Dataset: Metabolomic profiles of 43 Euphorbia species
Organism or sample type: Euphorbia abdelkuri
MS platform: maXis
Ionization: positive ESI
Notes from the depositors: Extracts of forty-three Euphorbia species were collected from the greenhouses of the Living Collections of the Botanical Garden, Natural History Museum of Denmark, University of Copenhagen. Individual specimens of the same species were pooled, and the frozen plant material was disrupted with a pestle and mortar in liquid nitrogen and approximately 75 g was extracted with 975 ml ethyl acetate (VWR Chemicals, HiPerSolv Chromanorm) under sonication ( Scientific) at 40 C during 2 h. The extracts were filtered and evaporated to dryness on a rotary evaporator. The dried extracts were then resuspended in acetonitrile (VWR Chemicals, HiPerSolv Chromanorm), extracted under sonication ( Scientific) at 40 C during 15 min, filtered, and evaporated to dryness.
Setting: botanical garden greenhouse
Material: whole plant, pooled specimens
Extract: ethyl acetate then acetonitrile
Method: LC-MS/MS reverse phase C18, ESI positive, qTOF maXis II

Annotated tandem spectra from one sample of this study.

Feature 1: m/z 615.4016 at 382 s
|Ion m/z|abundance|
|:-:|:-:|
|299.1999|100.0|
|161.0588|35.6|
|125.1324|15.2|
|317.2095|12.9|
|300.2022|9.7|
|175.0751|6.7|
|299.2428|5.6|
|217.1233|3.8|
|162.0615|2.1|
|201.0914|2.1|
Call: No confident match or formula.

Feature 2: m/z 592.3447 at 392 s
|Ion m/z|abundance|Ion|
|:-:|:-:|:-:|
|295.1672|100.0|C20H23O2+|
|267.1722|36.5|C19H23O+|
|313.1777|36.4|C20H25O3+|
|277.1564|14.5|C20H21O+|
|225.1268|12.9|C16H17O+|
|296.1718|12.0||
|355.1877|9.6|C22H27O4+|
|237.1250|9.3|C17H17O+|
|239.1069|9.2||
|253.1185|8.9||
|249.1617|8.8|C19H21+|
|239.1770|7.3|C18H23+|
|171.0795|6.9|C12H11O+|
|239.1383|6.8||
|373.2012|6.7||
|211.1123|6.5||
|285.1847|6.5||
|227.1033|6.4||
|161.0577|5.4|C10H9O2+|
|175.0750|4.9|C11H11O2+|
|255.1385|4.6||
|268.1755|4.5||
|187.0747|4.2|C12H11O2+|
|199.1102|4.2|C14H15O+|
|314.1842|4.2||
|201.0905|4.0||
|197.0940|3.9||
|207.1224|3.9||
Call: Ion C32H50NO9+, likely [M+NH4]+ of C32H46O9; structure open. Likely class: Prenol lipids.

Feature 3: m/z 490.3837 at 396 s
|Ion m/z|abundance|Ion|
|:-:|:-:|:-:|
|473.3574|100.0|C30H49O4+ (loss of NH3)|
|455.3494|66.4|C30H47O3+ (loss of H2O + NH3)|
|437.3386|47.9|C30H45O2+ (loss of 2 H2O + NH3)|
|295.1661|18.9||
|313.1767|18.2||
|474.3604|13.6||
|456.3520|13.1||
|438.3416|11.0||
|247.1676|8.4|C16H23O2+|
|439.3516|7.7||
|419.3262|7.4|C30H43O+ (loss of H9NO3)|
|472.3468|6.4||
|189.1613|5.8||
|283.1660|5.5||
|397.3088|5.3|C27H41O2+ (loss of C3H11NO2)|
|267.1727|4.9|C19H23O+|
|201.1626|4.4|C15H21+|
|413.2997|4.3||
|471.3318|4.3||
|305.2421|4.1||
|395.2896|4.0||
|454.3313|3.8||
|203.1782|3.8||
|135.1167|3.7||
|181.1222|3.7||
|355.1844|3.7||
|109.0983|3.5||
|191.1786|3.5||
Call: Ion C30H52NO4+, likely [M+NH4]+ of C30H48O4; structure open.

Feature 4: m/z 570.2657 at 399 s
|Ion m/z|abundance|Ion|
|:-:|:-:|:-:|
|311.1624|100.0|C20H23O3+|
|283.1657|52.0||
|105.0330|48.6|C7H5O+|
|431.2044|42.5|C24H31O7+|
|493.2154|37.7||
|293.1518|33.5|C20H21O2+|
|329.1707|27.2||
|265.1561|25.8|C19H21O+|
|223.0753|24.7||
|371.1899|22.3|C18H29NO7+•|
|312.1585|17.4|C19H22NO3+|
|269.1567|12.2|C11H25O7+|
|171.1150|11.9|C13H15+|
|107.0863|11.5||
|313.1732|11.4||
|203.1067|11.2||
|223.1114|11.0||
|255.1392|10.8||
|189.1237|10.3||
|291.1246|10.1|C19H17NO2+•|
|255.1693|9.8||
|301.1808|9.6||
|241.1164|9.4||
|217.1228|9.4||
|227.1413|8.9|C16H19O+|
|163.0712|8.8||
|494.2150|8.8|C28H32NO7+ (loss of C3H8O2)|
|213.1238|8.7||
Call: Ion formula C31H40NO9+; adduct and structure open. Likely class: Prenol lipids.

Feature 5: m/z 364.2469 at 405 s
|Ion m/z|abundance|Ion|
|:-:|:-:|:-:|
|297.1831|100.0|C20H25O2+ (loss of CH9NO2)|
|315.1933|51.7|C20H27O3+ (loss of CH7NO)|
|347.2191|44.4|C21H31O4+ (loss of NH3)|
|177.0532|20.8|C10H9O3+|
|175.0735|16.5|C11H11O2+|
|298.1846|16.0||
|161.0585|10.6|C10H9O2+|
|348.2199|7.8||
|123.1161|6.8|C9H15+|
|316.1964|6.2||
|215.1056|5.8||
|201.0885|4.9||
|187.0743|4.5|C12H11O2+|
|191.0708|4.0||
|287.2001|3.8||
|209.0804|3.8||
|177.1627|3.6||
|329.2054|3.5||
|269.1904|3.4||
|213.0896|3.3||
|227.1050|2.9||
|137.1314|2.8||
|241.1207|2.6||
|193.0840|2.4||
|189.0899|2.3||
|95.0849|2.3||
|109.1003|2.0||
Call: Ion formula C21H34NO4+; adduct and structure open.

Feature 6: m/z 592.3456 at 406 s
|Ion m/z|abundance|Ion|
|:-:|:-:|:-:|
|295.1676|100.0|C20H23O2+|
|267.1728|32.1|C19H23O+|
|313.1772|29.9|C20H25O3+|
|296.1706|13.4||
|277.1571|12.9|C20H21O+|
|225.1259|11.1|C16H17O+|
|211.1111|8.4|C15H15O+|
|237.1254|8.2|C17H17O+|
|355.1849|7.9||
|249.1605|7.4||
|253.1214|6.6|C17H17O2+|
|227.1028|6.3||
|239.1408|6.0|C17H19O+|
|239.1060|5.8|C16H15O2+|
|285.1825|5.5|C19H25O2+|
|373.1976|5.3|C22H29O5+|
|239.1782|5.1|C18H23+|
|161.0575|5.1||
|201.0884|4.8||
|175.0742|4.5|C11H11O2+|
|197.1319|4.2|C15H17+|
|268.1768|3.9||
|199.1107|3.9||
|314.1802|3.9||
|207.1148|3.8||
|171.0793|3.6||
|197.0939|3.5||
|273.1100|3.5||
Call: Ion C32H50NO9+, likely [M+NH4]+ of C32H46O9; structure open. Likely class: Prenol lipids.

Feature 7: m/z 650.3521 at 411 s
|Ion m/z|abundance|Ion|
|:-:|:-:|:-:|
|311.1627|100.0|C20H23O3+|
|293.1517|45.7|C20H21O2+|
|265.1563|20.0|C19H21O+|
|283.1695|16.4||
|317.2072|14.8||
|371.1846|12.1|C22H27O5+|
|312.1654|10.3||
|353.1715|10.1|C22H25O4+|
|275.1436|10.0||
|247.1462|7.7|C19H19+|
|237.1638|7.0||
|161.0944|5.8|C11H13O+|
|223.1077|4.6||
|227.1061|4.4|C15H15O2+|
|294.1551|4.4||
|195.1156|4.3|C15H15+|
|145.1022|4.0||
|189.0891|3.9||
|267.1364|3.6||
|650.3480|3.5|C34H52NO11+ precursor|
|251.1044|3.3||
|241.1195|3.3||
|175.0753|3.3||
|209.0979|3.2||
|255.1696|3.0||
|251.1433|3.0||
|133.1005|2.9||
|171.0793|2.9||
Call: Ion C34H52NO11+, likely [M+NH4]+ of C34H48O11; structure open.

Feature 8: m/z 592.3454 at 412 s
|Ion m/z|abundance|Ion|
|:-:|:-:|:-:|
|295.1672|100.0|C20H23O2+|
|267.1723|33.0|C19H23O+|
|313.1758|26.6||
|277.1589|13.9||
|225.1259|12.5|C16H17O+|
|211.1103|11.5|C15H15O+|
|237.1277|9.2||
|296.1704|9.2||
|355.1873|8.9|C22H27O4+|
|253.1221|8.6||
|285.1841|6.8|C19H25O2+|
|159.0795|6.5|C11H11O+|
|249.1610|6.3|C19H21+|
|227.1042|6.2|C15H15O2+|
|239.1422|6.1|C17H19O+|
|373.1983|6.1|C22H29O5+|
|294.1519|5.8|C12H24NO7+|
|171.0804|5.5||
|239.1056|5.5|C16H15O2+|
|187.0723|5.0||
|197.1289|4.8||
|239.1784|4.7|C18H23+|
|209.0946|4.6|C15H13O+|
|314.1810|4.5||
|201.0897|4.0|C13H13O2+|
|199.0771|3.9||
|311.1575|3.9||
|199.1073|3.8||
Call: Ion C32H50NO9+, likely [M+NH4]+ of C32H46O9; structure open. Likely class: Prenol lipids.
